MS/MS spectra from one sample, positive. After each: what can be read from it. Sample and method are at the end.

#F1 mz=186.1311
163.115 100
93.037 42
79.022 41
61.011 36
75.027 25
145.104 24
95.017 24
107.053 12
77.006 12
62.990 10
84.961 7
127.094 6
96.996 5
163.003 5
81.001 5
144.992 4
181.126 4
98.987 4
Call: Not annotated. Observed at 2.8 min.

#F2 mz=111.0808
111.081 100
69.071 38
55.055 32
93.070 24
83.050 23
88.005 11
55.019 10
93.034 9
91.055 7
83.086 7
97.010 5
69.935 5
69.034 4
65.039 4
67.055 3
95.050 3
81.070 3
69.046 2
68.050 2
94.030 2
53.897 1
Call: Ion formula C7H11O+; adduct and structure open. Observed at 1.2 min.
Peak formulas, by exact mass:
111.081 precursor
95.050 C6H7O+ (CH4 lost)
93.070 C7H9+ (H2O lost)
83.086 C6H11+ (CO lost)
83.050 C5H7O+ (C2H4 lost)
81.070 C6H9+ (CH2O lost)
69.071 C5H9+ (C2H2O lost)
69.034 C4H5O+ (C3H6 lost)
67.055 C5H7+ (C2H4O lost)
65.039 C5H5+ (C2H6O lost)
55.055 C4H7+ (C3H4O lost)
55.019 C3H3O+ (C4H8 lost)

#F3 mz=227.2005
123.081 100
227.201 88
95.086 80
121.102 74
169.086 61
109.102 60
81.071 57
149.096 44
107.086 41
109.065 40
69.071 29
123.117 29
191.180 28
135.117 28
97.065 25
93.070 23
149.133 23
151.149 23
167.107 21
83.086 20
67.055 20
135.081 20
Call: Likely formula C14H26O2 ([M+H]+, ion C14H27O2+). Observed at 4.4 min.
Peak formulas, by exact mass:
227.201 precursor
191.180 C14H23+ (2 H2O lost)
151.149 C11H19+ (C3H8O2 lost)
149.133 C11H17+ (C3H10O2 lost)
123.117 C9H15+
123.081 C8H11O+
121.102 C9H13+
109.102 C8H13+
109.065 C7H9O+
107.086 C8H11+
97.065 C6H9O+
95.086 C7H11+
93.070 C7H9+
83.086 C6H11+
81.071 C6H9+
69.071 C5H9+
67.055 C5H7+

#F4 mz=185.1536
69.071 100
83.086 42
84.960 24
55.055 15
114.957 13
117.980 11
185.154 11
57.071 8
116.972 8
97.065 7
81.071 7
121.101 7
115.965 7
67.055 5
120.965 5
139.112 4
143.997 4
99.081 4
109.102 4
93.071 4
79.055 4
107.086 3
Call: Ion formula C11H21O2+; adduct and structure open. Observed at 0.6 min.
Peak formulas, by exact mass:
185.154 precursor
139.112 C9H15O+ (C2H6O lost)
121.101 C9H13+ (C2H8O2 lost)
97.065 C6H9O+ (C5H12O lost)
83.086 C6H11+
81.071 C6H9+
69.071 C5H9+
67.055 C5H7+
57.071 C4H9+
55.055 C4H7+

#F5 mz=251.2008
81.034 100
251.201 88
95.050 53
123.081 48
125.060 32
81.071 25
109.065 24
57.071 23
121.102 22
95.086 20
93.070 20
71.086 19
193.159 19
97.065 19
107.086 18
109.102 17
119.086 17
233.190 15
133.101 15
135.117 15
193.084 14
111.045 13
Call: Ion formula C16H27O2+; adduct and structure open. Observed at 4.8 min.
Peak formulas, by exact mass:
251.201 precursor
193.159 C13H21O+ (C3H6O lost)
135.117 C10H15+
133.101 C10H13+
125.060 C7H9O2+
123.081 C8H11O+
121.102 C9H13+
119.086 C9H11+
111.045 C6H7O2+
109.102 C8H13+
109.065 C7H9O+
107.086 C8H11+
97.065 C6H9O+
95.086 C7H11+
95.050 C6H7O+
93.070 C7H9+
81.071 C6H9+
81.034 C5H5O+
71.086 C5H11+
57.071 C4H9+

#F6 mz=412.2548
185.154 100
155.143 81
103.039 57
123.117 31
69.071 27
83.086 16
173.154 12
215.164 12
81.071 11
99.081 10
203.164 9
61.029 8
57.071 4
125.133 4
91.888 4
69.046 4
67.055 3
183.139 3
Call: Likely formula C18H34O9 ([M+NH4]+, ion C18H38NO9+). Observed at 0.6 min.
Peak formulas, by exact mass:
203.164 C11H23O3+
185.154 C11H21O2+
173.154 C10H21O2+
155.143 C10H19O+
125.133 C9H17+
123.117 C9H15+
103.039 C4H7O3+
99.081 C6H11O+
83.086 C6H11+
81.071 C6H9+
69.071 C5H9+
61.029 C2H5O2+
57.071 C4H9+

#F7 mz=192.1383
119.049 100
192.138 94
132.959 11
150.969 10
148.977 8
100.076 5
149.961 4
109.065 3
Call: Ion formula C12H18NO+; adduct and structure open. Class: Benzene and substituted derivatives. Observed at 2.0 min.
Peak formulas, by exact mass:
192.138 precursor
119.049 C8H7O+ (C4H11N lost)
100.076 C5H10NO+ (C7H8 lost)

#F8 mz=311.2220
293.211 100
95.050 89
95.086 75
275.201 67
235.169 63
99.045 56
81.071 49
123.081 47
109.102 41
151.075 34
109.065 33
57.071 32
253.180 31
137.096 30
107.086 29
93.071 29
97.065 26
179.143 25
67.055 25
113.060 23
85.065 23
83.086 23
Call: Ion formula C18H31O4+; adduct and structure open. Observed at 0.6 min.
Peak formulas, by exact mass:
293.211 C18H29O3+ (H2O lost)
275.201 C18H27O2+ (2 H2O lost)
253.180 C15H25O3+ (C3H6O lost)
235.169 C15H23O2+ (C3H8O2 lost)
179.143 C12H19O+
151.075 C9H11O2+
137.096 C9H13O+
123.081 C8H11O+
113.060 C6H9O2+
109.102 C8H13+
109.065 C7H9O+
107.086 C8H11+
99.045 C5H7O2+
97.065 C6H9O+
95.086 C7H11+
95.050 C6H7O+
93.071 C7H9+
85.065 C5H9O+
83.086 C6H11+
81.071 C6H9+
67.055 C5H7+
57.071 C4H9+

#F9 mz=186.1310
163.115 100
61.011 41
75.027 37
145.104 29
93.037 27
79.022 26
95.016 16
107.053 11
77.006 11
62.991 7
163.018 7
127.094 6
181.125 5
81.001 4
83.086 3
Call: Unknown. Observed at 1.5 min.

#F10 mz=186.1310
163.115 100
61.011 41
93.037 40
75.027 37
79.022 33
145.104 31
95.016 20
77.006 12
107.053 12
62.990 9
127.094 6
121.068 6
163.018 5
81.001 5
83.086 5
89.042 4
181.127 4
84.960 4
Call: Not annotated. Observed at 2.2 min.

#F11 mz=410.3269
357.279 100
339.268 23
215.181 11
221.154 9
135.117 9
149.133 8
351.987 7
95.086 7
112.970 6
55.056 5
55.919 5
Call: Ion formula C24H44NO4+; adduct and structure open. Observed at 3.8 min.
Peak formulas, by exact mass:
357.279 C24H37O2+ (2 H2O + NH3 lost)
339.268 C24H35O+ (H9NO3 lost)
221.154 C14H21O2+
215.181 C16H23+
149.133 C11H17+
135.117 C10H15+
95.086 C7H11+

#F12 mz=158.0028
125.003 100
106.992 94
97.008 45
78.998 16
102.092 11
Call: Unassigned. Observed at 4.5 min.

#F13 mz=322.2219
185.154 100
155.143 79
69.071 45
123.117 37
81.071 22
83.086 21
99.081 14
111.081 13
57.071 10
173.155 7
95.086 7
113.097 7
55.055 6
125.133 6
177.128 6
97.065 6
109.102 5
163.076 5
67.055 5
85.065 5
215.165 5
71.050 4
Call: Likely formula C15H28O6 ([M+NH4]+, ion C15H32NO6+). Observed at 0.6 min.
Peak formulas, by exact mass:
215.165 C12H23O3+
185.154 C11H21O2+
177.128 C12H17O+
173.155 C10H21O2+
163.076 C10H11O2+
155.143 C10H19O+
125.133 C9H17+
123.117 C9H15+
113.097 C7H13O+
111.081 C7H11O+
109.102 C8H13+
99.081 C6H11O+
97.065 C6H9O+
95.086 C7H11+
85.065 C5H9O+
83.086 C6H11+
81.071 C6H9+
71.050 C4H7O+
69.071 C5H9+
67.055 C5H7+
57.071 C4H9+
55.055 C4H7+
Structure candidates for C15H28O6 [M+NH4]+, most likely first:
16% 9-(acetyloxymethoxy)nonoxymethyl acetate, CC(=O)OCOCCCCCCCCCOCOC(C)=O
84% other

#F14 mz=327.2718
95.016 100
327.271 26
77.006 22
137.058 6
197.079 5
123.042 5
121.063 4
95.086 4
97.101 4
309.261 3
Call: No confident match or formula. Observed at 4.6 min.

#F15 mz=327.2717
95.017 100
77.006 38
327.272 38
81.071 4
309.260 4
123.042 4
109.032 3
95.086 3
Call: Unknown. Observed at 4.9 min.

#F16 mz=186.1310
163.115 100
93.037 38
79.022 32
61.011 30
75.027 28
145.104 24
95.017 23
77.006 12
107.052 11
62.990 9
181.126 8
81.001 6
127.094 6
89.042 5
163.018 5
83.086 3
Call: Unknown. Observed at 2.5 min.

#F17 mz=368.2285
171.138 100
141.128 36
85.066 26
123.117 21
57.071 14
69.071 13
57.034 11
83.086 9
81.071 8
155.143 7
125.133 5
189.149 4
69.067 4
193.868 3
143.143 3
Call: Likely formula C16H30O8 ([M+NH4]+, ion C16H34NO8+). Observed at 4.9 min.
Peak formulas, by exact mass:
189.149 C10H21O3+
171.138 C10H19O2+
155.143 C10H19O+
141.128 C9H17O+
125.133 C9H17+
123.117 C9H15+
85.066 C5H9O+
83.086 C6H11+
81.071 C6H9+
69.071 C5H9+
57.071 C4H9+
57.034 C3H5O+

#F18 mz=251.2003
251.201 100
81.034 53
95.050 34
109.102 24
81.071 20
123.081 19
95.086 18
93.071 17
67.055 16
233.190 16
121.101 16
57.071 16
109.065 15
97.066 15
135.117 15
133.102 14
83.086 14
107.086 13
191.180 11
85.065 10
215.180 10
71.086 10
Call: Ion formula C16H27O2+; adduct and structure open. Observed at 0.6 min.
Peak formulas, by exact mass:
251.201 precursor
233.190 C16H25O+ (H2O lost)
215.180 C16H23+ (2 H2O lost)
191.180 C14H23+ (C2H4O2 lost)
135.117 C10H15+
133.102 C10H13+
123.081 C8H11O+
121.101 C9H13+
109.102 C8H13+
109.065 C7H9O+
107.086 C8H11+
97.066 C6H9O+
95.086 C7H11+
95.050 C6H7O+
93.071 C7H9+
85.065 C5H9O+
83.086 C6H11+
81.071 C6H9+
81.034 C5H5O+
71.086 C5H11+
67.055 C5H7+
57.071 C4H9+

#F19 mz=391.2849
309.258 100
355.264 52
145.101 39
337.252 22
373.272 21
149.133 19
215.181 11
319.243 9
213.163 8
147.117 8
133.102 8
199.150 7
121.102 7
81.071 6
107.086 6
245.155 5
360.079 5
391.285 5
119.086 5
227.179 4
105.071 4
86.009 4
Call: Formula C24H38O4, ion [M+H]+. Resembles 12-Ketolithocholic acid (CC(CCC(=O)O)C1CCC2C3CCC4CC(O)CCC4(C)C3CC(=O)C12C) but not peak for peak; possibly an isomer. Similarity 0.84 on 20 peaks. Observed at 0.6 min.
Peak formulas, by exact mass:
391.285 precursor
355.264 C24H35O2+ (2 H2O lost)
319.243 C24H31+ (H8O4 lost)
309.258 C23H33+ (CH6O4 lost)
245.155 C16H21O2+
215.181 C16H23+
199.150 C15H19+
149.133 C11H17+
147.117 C11H15+
145.101 C11H13+
133.102 C10H13+
121.102 C9H13+
119.086 C9H11+
107.086 C8H11+
105.071 C8H9+
81.071 C6H9+

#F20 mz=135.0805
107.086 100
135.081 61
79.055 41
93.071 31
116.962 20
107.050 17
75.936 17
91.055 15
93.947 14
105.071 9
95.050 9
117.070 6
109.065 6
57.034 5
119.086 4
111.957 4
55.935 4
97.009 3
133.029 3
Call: Ion formula C9H11O+; adduct and structure open. Observed at 1.1 min.
Peak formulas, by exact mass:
135.081 precursor
117.070 C9H9+ (H2O lost)
109.065 C7H9O+ (C2H2 lost)
107.086 C8H11+ (CO lost)
107.050 C7H7O+ (C2H4 lost)
105.071 C8H9+ (CH2O lost)
95.050 C6H7O+ (C3H4 lost)
93.071 C7H9+ (C2H2O lost)
91.055 C7H7+ (C2H4O lost)
79.055 C6H7+ (C3H4O lost)
57.034 C3H5O+ (C6H6 lost)

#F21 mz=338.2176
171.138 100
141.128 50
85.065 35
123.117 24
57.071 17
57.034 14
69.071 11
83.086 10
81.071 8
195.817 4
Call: Likely formula C15H28O7 ([M+NH4]+, ion C15H32NO7+). Observed at 4.8 min.
Peak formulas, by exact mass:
171.138 C10H19O2+
141.128 C9H17O+
123.117 C9H15+
85.065 C5H9O+
83.086 C6H11+
81.071 C6H9+
69.071 C5H9+
57.071 C4H9+
57.034 C3H5O+

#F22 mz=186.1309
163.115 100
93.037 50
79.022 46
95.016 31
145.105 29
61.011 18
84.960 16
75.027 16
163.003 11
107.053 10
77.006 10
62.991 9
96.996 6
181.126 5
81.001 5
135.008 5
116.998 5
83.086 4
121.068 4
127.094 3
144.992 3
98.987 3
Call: No confident match or formula. Observed at 3.9 min.

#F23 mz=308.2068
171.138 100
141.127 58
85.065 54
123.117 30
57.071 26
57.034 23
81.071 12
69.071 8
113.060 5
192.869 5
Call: Ion formula C14H30NO6+; adduct and structure open. Observed at 5.0 min.
Peak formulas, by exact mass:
171.138 C10H19O2+
141.127 C9H17O+
123.117 C9H15+
113.060 C6H9O2+
85.065 C5H9O+
81.071 C6H9+
69.071 C5H9+
57.071 C4H9+
57.034 C3H5O+

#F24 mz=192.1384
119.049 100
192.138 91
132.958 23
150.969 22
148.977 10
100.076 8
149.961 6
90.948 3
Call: Ion formula C12H18NO+; adduct and structure open. Class: Benzene and substituted derivatives. Observed at 1.6 min.
Peak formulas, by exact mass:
192.138 precursor
119.049 C8H7O+ (C4H11N lost)
100.076 C5H10NO+ (C7H8 lost)

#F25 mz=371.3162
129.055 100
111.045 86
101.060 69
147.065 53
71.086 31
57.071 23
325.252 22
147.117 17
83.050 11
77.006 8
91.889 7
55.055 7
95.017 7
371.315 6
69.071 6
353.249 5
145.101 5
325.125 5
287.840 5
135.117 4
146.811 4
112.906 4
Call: Putatively Di(2-ethylhexyl) adipate (C22H42O4, [M+H]+): CCCCC(CC)COC(=O)CCCCC(=O)OCC(CC)CCCC. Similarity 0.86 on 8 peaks. Observed at 0.6 min.
Peak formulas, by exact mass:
371.315 precursor
147.065 C6H11O4+
129.055 C6H9O3+
111.045 C6H7O2+
101.060 C5H9O2+
83.050 C5H7O+
71.086 C5H11+
57.071 C4H9+
55.055 C4H7+

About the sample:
Source given for the study: Homo sapiens
MS platform: Q Exactive
Preparation in this study: Fecal extracts analysed by C18 reversed-phase UHPLC, positive polarity LC-MS/MS on a Q Exactive.
This injection: method: C18 RP-UHPLC, positive LC-MS/MS, Q Exactive
Dataset: SEED - Hyperbaric Follow-Up Nov 2020
Tags: human, fecal
Accession: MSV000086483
